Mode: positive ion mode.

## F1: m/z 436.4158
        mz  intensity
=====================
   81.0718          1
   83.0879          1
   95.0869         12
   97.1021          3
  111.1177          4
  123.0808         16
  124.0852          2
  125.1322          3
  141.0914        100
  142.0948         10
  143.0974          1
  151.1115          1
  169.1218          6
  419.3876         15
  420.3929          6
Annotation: Composition C28H54NO2+; not identified further. (p = 0.96). Observed at 19.5 min.
Peak formulas, by exact mass: 95.0869 C7H11+ | 111.1177 C8H15+ | 123.0808 C8H11O+ | 141.0914 C8H13O2+ | 169.1218 C10H17O2+ | 419.3876 C28H51O2+ (NH3 lost)

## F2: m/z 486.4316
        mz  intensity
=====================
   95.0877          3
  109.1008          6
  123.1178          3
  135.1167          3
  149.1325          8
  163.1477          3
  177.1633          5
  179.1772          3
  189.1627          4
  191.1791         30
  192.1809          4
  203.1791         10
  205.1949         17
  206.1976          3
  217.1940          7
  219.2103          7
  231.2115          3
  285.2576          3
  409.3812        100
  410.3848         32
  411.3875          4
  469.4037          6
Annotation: Likely formula C32H52O2 ([M+NH4]+, ion C32H56NO2+). (p = 0.93). Observed at 19.6 min.
Peak formulas, by exact mass: 109.1008 C8H13+ | 149.1325 C11H17+ | 177.1633 C13H21+ | 191.1791 C14H23+ | 203.1791 C15H23+ | 205.1949 C15H25+ | 217.1940 C16H25+ | 219.2103 C16H27+ | 409.3812 C30H49+ (C2H7NO2 lost) | 469.4037 C32H53O2+ (NH3 lost)
Structure candidates for C32H52O2 [M+NH4]+, most likely first: lupeol acetate, C=C(C)C1CCC2(C)CCC3(C)C(CCC4C5(C)CCC(OC(C)=O)C(C)(C)C5CCC43C)C12: 0.19 | taraxasterol acetate, C=C1CCC2(C)CCC3(C)C(CCC4C5(C)CCC(OC(C)=O)C(C)(C)C5CCC43C)C2C1C: 0.12 | Germanicol acetate, CC(=O)OC1CCC2(C)C(CCC3(C)C2CCC2C4=CC(C)(C)CCC4(C)CCC23C)C1(C)C: 0.09 | none of these: 0.60

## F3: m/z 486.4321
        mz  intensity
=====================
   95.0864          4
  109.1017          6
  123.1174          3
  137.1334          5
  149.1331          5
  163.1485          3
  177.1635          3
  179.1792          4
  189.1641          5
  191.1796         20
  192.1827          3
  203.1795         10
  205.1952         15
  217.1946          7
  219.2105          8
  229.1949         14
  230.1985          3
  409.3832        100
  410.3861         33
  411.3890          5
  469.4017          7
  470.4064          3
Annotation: Likely formula C32H52O2 ([M+NH4]+, ion C32H56NO2+). Likely class: Prenol lipids. (p = 0.94). Observed at 19.4 min.
Peak formulas, by exact mass: 95.0864 C7H11+ | 109.1017 C8H13+ | 137.1334 C10H17+ | 149.1331 C11H17+ | 189.1641 C14H21+ | 191.1796 C14H23+ | 203.1795 C15H23+ | 205.1952 C15H25+ | 217.1946 C16H25+ | 219.2105 C16H27+ | 229.1949 C17H25+ | 409.3832 C30H49+ (C2H7NO2 lost) | 469.4017 C32H53O2+ (NH3 lost)
Structure candidates for C32H52O2 [M+NH4]+, most likely first: lupeol acetate, C=C(C)C1CCC2(C)CCC3(C)C(CCC4C5(C)CCC(OC(C)=O)C(C)(C)C5CCC43C)C12: 0.19 | taraxasterol acetate, C=C1CCC2(C)CCC3(C)C(CCC4C5(C)CCC(OC(C)=O)C(C)(C)C5CCC43C)C2C1C: 0.12 | Germanicol acetate, CC(=O)OC1CCC2(C)C(CCC3(C)C2CCC2C4=CC(C)(C)CCC4(C)CCC23C)C1(C)C: 0.09 | none of these: 0.60

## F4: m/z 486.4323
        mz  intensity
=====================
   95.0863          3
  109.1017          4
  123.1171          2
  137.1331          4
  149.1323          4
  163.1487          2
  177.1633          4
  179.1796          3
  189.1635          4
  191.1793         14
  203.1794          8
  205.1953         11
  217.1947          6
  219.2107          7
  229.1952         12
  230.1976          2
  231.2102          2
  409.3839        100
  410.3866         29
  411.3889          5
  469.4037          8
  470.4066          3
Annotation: Likely formula C32H52O2 ([M+NH4]+, ion C32H56NO2+). (p = 0.94). Observed at 19.4 min.
Peak formulas, by exact mass: 109.1017 C8H13+ | 137.1331 C10H17+ | 191.1793 C14H23+ | 203.1794 C15H23+ | 205.1953 C15H25+ | 217.1947 C16H25+ | 219.2107 C16H27+ | 229.1952 C17H25+ | 409.3839 C30H49+ (C2H7NO2 lost) | 469.4037 C32H53O2+ (NH3 lost)
Structure candidates for C32H52O2 [M+NH4]+, most likely first: lupeol acetate, C=C(C)C1CCC2(C)CCC3(C)C(CCC4C5(C)CCC(OC(C)=O)C(C)(C)C5CCC43C)C12: 0.19 | taraxasterol acetate, C=C1CCC2(C)CCC3(C)C(CCC4C5(C)CCC(OC(C)=O)C(C)(C)C5CCC43C)C2C1C: 0.12 | Germanicol acetate, CC(=O)OC1CCC2(C)C(CCC3(C)C2CCC2C4=CC(C)(C)CCC4(C)CCC23C)C1(C)C: 0.09 | none of these: 0.60

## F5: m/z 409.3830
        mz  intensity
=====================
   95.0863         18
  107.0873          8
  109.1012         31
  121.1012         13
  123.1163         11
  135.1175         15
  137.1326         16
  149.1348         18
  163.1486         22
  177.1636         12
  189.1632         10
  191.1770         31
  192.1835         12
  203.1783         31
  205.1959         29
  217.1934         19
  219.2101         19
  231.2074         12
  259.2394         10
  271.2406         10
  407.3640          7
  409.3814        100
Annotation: Composition C30H49+; not identified further. (p = 1.00). Observed at 19.6 min.
Peak formulas, by exact mass: 95.0863 C7H11+ | 109.1012 C8H13+ | 121.1012 C9H13+ | 123.1163 C9H15+ | 135.1175 C10H15+ | 137.1326 C10H17+ | 163.1486 C12H19+ | 177.1636 C13H21+ | 189.1632 C14H21+ | 191.1770 C14H23+ | 203.1783 C15H23+ | 205.1959 C15H25+ | 217.1934 C16H25+ | 219.2101 C16H27+ | 259.2394 C19H31+ | 271.2406 C20H31+ | 409.3814 C30H49+ (precursor)

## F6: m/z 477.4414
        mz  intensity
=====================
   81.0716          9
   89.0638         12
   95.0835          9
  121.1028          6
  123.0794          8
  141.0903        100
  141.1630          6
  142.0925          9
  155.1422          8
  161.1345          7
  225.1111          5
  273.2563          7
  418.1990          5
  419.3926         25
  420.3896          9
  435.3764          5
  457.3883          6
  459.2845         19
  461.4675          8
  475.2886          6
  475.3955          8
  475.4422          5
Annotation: Composition C30H57N2O2+; not identified further. Another ion of the same compound would help confirm this. (p = 0.93). Observed at 19.5 min.
Peak formulas, by exact mass: 95.0835 C7H11+ | 121.1028 C9H13+ | 123.0794 C8H11O+ | 141.0903 C8H13O2+ | 141.1630 C10H21+ | 155.1422 C10H19O+

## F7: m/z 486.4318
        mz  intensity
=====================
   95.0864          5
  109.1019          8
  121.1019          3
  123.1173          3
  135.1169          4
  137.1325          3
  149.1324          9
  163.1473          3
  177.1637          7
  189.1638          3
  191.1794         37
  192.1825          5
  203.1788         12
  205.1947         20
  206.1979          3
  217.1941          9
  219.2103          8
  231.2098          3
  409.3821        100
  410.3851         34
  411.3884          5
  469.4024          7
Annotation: Composition C32H56NO2+; not identified further. (p = 0.99). Observed at 19.5 min.
Peak formulas, by exact mass: 95.0864 C7H11+ | 109.1019 C8H13+ | 149.1324 C11H17+ | 177.1637 C13H21+ | 191.1794 C14H23+ | 203.1788 C15H23+ | 205.1947 C15H25+ | 217.1941 C16H25+ | 219.2103 C16H27+ | 409.3821 C30H49+ (C2H7NO2 lost) | 469.4024 C32H53O2+ (NH3 lost)

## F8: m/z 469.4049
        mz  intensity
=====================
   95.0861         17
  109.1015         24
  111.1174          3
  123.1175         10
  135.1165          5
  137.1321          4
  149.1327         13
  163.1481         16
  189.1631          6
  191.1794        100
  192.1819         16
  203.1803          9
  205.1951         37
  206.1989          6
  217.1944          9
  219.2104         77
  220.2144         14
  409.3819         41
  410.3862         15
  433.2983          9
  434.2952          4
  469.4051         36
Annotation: Composition C32H53O2+; not identified further. Likely class: Prenol lipids. (p = 0.99). Observed at 19.5 min.
Peak formulas, by exact mass: 95.0861 C7H11+ | 109.1015 C8H13+ | 123.1175 C9H15+ | 135.1165 C10H15+ | 149.1327 C11H17+ | 163.1481 C12H19+ | 189.1631 C14H21+ | 191.1794 C14H23+ | 203.1803 C15H23+ | 205.1951 C15H25+ | 217.1944 C16H25+ | 219.2104 C16H27+ | 409.3819 C30H49+ (C2H4O2 lost) | 469.4051 C32H53O2+ (precursor)

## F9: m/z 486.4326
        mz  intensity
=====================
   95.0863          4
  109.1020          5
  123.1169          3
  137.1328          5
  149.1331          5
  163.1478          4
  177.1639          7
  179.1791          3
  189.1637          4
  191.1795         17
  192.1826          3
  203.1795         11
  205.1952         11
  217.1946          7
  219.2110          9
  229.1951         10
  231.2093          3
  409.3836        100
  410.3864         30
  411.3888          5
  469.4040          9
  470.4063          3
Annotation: Likely formula C32H52O2 ([M+NH4]+, ion C32H56NO2+). Likely class: Prenol lipids. (p = 0.94). Observed at 19.5 min.
Peak formulas, by exact mass: 109.1020 C8H13+ | 137.1328 C10H17+ | 149.1331 C11H17+ | 177.1639 C13H21+ | 191.1795 C14H23+ | 203.1795 C15H23+ | 205.1952 C15H25+ | 217.1946 C16H25+ | 219.2110 C16H27+ | 229.1951 C17H25+ | 409.3836 C30H49+ (C2H7NO2 lost) | 469.4040 C32H53O2+ (NH3 lost)
Structure candidates for C32H52O2 [M+NH4]+, most likely first: lupeol acetate, C=C(C)C1CCC2(C)CCC3(C)C(CCC4C5(C)CCC(OC(C)=O)C(C)(C)C5CCC43C)C12: 0.19 | taraxasterol acetate, C=C1CCC2(C)CCC3(C)C(CCC4C5(C)CCC(OC(C)=O)C(C)(C)C5CCC43C)C2C1C: 0.12 | Germanicol acetate, CC(=O)OC1CCC2(C)C(CCC3(C)C2CCC2C4=CC(C)(C)CCC4(C)CCC23C)C1(C)C: 0.09 | none of these: 0.60

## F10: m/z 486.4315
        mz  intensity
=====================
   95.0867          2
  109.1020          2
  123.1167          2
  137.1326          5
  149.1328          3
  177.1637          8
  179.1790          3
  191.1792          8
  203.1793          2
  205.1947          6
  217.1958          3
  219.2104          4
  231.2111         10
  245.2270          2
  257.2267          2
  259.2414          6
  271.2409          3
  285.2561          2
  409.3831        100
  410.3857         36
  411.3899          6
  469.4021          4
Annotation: Likely formula C32H52O2 ([M+NH4]+, ion C32H56NO2+). (p = 0.93). Observed at 19.7 min.
Peak formulas, by exact mass: 137.1326 C10H17+ | 177.1637 C13H21+ | 191.1792 C14H23+ | 205.1947 C15H25+ | 231.2111 C17H27+ | 259.2414 C19H31+ | 409.3831 C30H49+ (C2H7NO2 lost)
Structure candidates for C32H52O2 [M+NH4]+, most likely first: lupeol acetate, C=C(C)C1CCC2(C)CCC3(C)C(CCC4C5(C)CCC(OC(C)=O)C(C)(C)C5CCC43C)C12: 0.19 | taraxasterol acetate, C=C1CCC2(C)CCC3(C)C(CCC4C5(C)CCC(OC(C)=O)C(C)(C)C5CCC43C)C2C1C: 0.12 | Germanicol acetate, CC(=O)OC1CCC2(C)C(CCC3(C)C2CCC2C4=CC(C)(C)CCC4(C)CCC23C)C1(C)C: 0.09 | none of these: 0.60

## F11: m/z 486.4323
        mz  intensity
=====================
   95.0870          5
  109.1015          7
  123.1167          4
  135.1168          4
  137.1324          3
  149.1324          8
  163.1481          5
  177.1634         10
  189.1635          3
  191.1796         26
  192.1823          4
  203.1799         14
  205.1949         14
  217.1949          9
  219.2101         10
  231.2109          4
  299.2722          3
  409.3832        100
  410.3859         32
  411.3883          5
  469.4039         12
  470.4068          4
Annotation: Composition C32H56NO2+; not identified further. Likely class: Prenol lipids. (p = 0.99). Observed at 19.5 min.
Peak formulas, by exact mass: 95.0870 C7H11+ | 109.1015 C8H13+ | 123.1167 C9H15+ | 149.1324 C11H17+ | 163.1481 C12H19+ | 177.1634 C13H21+ | 191.1796 C14H23+ | 203.1799 C15H23+ | 205.1949 C15H25+ | 217.1949 C16H25+ | 219.2101 C16H27+ | 231.2109 C17H27+ | 409.3832 C30H49+ (C2H7NO2 lost) | 469.4039 C32H53O2+ (NH3 lost)

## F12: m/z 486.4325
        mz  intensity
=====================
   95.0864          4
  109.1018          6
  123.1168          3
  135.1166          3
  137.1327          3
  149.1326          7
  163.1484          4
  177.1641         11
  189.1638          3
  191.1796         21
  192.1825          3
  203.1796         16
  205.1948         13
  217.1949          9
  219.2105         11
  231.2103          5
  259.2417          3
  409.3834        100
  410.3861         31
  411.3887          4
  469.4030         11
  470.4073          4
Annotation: Likely formula C32H52O2 ([M+NH4]+, ion C32H56NO2+). Likely class: Prenol lipids. (p = 0.94). Observed at 19.5 min.
Peak formulas, by exact mass: 109.1018 C8H13+ | 149.1326 C11H17+ | 163.1484 C12H19+ | 177.1641 C13H21+ | 191.1796 C14H23+ | 203.1796 C15H23+ | 205.1948 C15H25+ | 217.1949 C16H25+ | 219.2105 C16H27+ | 231.2103 C17H27+ | 409.3834 C30H49+ (C2H7NO2 lost) | 469.4030 C32H53O2+ (NH3 lost)
Structure candidates for C32H52O2 [M+NH4]+, most likely first: lupeol acetate, C=C(C)C1CCC2(C)CCC3(C)C(CCC4C5(C)CCC(OC(C)=O)C(C)(C)C5CCC43C)C12: 0.19 | taraxasterol acetate, C=C1CCC2(C)CCC3(C)C(CCC4C5(C)CCC(OC(C)=O)C(C)(C)C5CCC43C)C2C1C: 0.12 | Germanicol acetate, CC(=O)OC1CCC2(C)C(CCC3(C)C2CCC2C4=CC(C)(C)CCC4(C)CCC23C)C1(C)C: 0.09 | none of these: 0.60

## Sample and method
Instrument: Maxis II q-TOF
Preparation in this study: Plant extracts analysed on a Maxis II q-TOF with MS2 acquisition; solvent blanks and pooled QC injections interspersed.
Run type: pooled QC
Study: Various plant parts
Keywords: Euphorbia, LC-MS
